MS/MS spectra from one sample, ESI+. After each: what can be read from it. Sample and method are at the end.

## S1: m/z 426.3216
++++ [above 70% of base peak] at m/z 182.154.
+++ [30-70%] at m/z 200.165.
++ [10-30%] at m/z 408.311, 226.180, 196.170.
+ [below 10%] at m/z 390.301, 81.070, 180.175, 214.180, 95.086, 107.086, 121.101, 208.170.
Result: Composition C24H44NO5+; not identified further. Estimated probability 0.99. RT 9.9 min.
Annotated peaks: 408.311 = C24H42NO4+ loss of H2O; 390.301 = C24H40NO3+ loss of 2 H2O; 226.180 = C13H24NO2+; 214.180 = C12H24NO2+; 200.165 = C11H22NO2+; 196.170 = C12H22NO+; 182.154 = C11H20NO+; 180.175 = C12H22N+; 107.086 = C8H11+; 95.086 = C7H11+; 81.070 = C6H9+

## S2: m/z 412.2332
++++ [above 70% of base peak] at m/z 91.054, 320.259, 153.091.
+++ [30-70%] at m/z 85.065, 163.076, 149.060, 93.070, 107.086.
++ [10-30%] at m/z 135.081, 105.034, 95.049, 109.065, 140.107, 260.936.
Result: Composition C21H34NO7+; not identified further. Estimated probability 0.98. RT 9.8 min.
Annotated peaks: 163.076 = C10H11O2+; 153.091 = C9H13O2+; 149.060 = C9H9O2+; 135.081 = C9H11O+; 109.065 = C7H9O+; 107.086 = C8H11+; 105.034 = C7H5O+; 95.049 = C6H7O+; 93.070 = C7H9+; 91.054 = C7H7+; 85.065 = C5H9O+

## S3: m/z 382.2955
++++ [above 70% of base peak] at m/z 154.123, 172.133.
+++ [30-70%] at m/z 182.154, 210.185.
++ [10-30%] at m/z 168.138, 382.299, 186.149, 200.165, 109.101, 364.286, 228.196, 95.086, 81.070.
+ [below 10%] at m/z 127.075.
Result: Composition C22H40NO4+; not identified further. Estimated probability 0.97. RT 9.8 min.
Annotated peaks: 382.299 = precursor; 364.286 = C22H38NO3+ loss of H2O; 228.196 = C13H26NO2+; 210.185 = C13H24NO+; 200.165 = C11H22NO2+; 186.149 = C10H20NO2+; 182.154 = C11H20NO+; 172.133 = C9H18NO2+; 168.138 = C10H18NO+; 154.123 = C9H16NO+; 127.075 = C7H11O2+; 109.101 = C8H13+; 95.086 = C7H11+; 81.070 = C6H9+

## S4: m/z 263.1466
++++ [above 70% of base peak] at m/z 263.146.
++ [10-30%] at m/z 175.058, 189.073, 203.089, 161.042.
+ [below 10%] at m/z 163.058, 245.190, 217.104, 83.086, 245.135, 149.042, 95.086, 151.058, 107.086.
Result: Ion C16H23OS+, likely [M+H]+ of C16H22OS; structure open. Estimated probability 0.81. RT 9.9 min.
Structure candidates for C16H22OS [M+H]+, most likely first: CC1(C)CCCC2(C)c3ccccc3S(=O)CC12 (in silico), p=0.11; not listed, p=0.89
Annotated peaks: 263.146 = precursor; 217.104 = C14H17S+ loss of C2H6O; 203.089 = C13H15S+ loss of C3H8O; 189.073 = C12H13S+ loss of C4H10O; 175.058 = C11H11S+ loss of C5H12O; 163.058 = C10H11S+; 161.042 = C10H9S+; 151.058 = C9H11S+; 149.042 = C9H9S+; 107.086 = C8H11+; 95.086 = C7H11+; 83.086 = C6H11+

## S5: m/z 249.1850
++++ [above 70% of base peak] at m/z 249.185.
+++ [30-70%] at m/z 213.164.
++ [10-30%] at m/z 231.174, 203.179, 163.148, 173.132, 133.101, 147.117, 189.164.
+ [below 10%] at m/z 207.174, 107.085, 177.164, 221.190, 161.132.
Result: Ion C16H25O2+, likely [M+H]+ of C16H24O2; structure open. Estimated probability 0.77. RT 10.0 min.
Annotated peaks: 249.185 = precursor; 231.174 = C16H23O+ loss of H2O; 221.190 = C15H25O+ loss of CO; 213.164 = C16H21+ loss of 2 H2O; 207.174 = C14H23O+ loss of C2H2O; 203.179 = C15H23+ loss of CH2O2; 189.164 = C14H21+ loss of C2H4O2; 177.164 = C13H21+ loss of C3H4O2; 173.132 = C13H17+ loss of C3H8O2; 163.148 = C12H19+ loss of C4H6O2; 161.132 = C12H17+ loss of C4H8O2; 147.117 = C11H15+; 133.101 = C10H13+; 107.085 = C8H11+

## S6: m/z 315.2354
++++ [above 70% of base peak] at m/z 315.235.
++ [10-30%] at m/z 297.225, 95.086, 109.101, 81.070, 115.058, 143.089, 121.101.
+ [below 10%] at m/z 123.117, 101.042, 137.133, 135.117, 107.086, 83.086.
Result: Level 4: C18H35O2S+. RT 9.9 min.
Annotated peaks: 315.235 = precursor; 297.225 = C18H33OS+ loss of H2O; 143.089 = C8H15S+; 137.133 = C10H17+; 135.117 = C10H15+; 123.117 = C9H15+; 121.101 = C9H13+; 115.058 = C6H11S+; 109.101 = C8H13+; 107.086 = C8H11+; 101.042 = C5H9S+; 95.086 = C7H11+; 83.086 = C6H11+; 81.070 = C6H9+

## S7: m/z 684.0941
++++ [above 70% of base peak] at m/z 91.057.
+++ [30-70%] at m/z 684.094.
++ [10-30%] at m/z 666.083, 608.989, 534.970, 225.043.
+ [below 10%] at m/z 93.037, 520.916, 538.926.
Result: Unassigned. RT 9.9 min.

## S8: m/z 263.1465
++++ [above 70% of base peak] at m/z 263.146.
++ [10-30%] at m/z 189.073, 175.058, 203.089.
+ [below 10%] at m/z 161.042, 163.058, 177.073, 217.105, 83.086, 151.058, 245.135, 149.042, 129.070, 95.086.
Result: Composition C16H23OS+; not identified further. Estimated probability 0.91. RT 9.8 min.
Annotated peaks: 263.146 = precursor; 217.105 = C14H17S+ loss of C2H6O; 203.089 = C13H15S+ loss of C3H8O; 189.073 = C12H13S+ loss of C4H10O; 177.073 = C11H13S+ loss of C5H10O; 175.058 = C11H11S+ loss of C5H12O; 163.058 = C10H11S+; 161.042 = C10H9S+; 151.058 = C9H11S+; 149.042 = C9H9S+; 129.070 = C10H9+; 95.086 = C7H11+; 83.086 = C6H11+

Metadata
Source given for the study: environmental samples
MS platform: Q Exactive
Study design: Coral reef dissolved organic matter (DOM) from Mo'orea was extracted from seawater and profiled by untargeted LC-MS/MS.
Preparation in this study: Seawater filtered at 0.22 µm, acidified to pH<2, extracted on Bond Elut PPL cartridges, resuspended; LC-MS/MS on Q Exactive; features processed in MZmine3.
Method: Q Exactive LC-MS/MS, PPL extract
Material: seawater DOM (PPL extract)
Setting: coral reef, Mo'orea
Dataset: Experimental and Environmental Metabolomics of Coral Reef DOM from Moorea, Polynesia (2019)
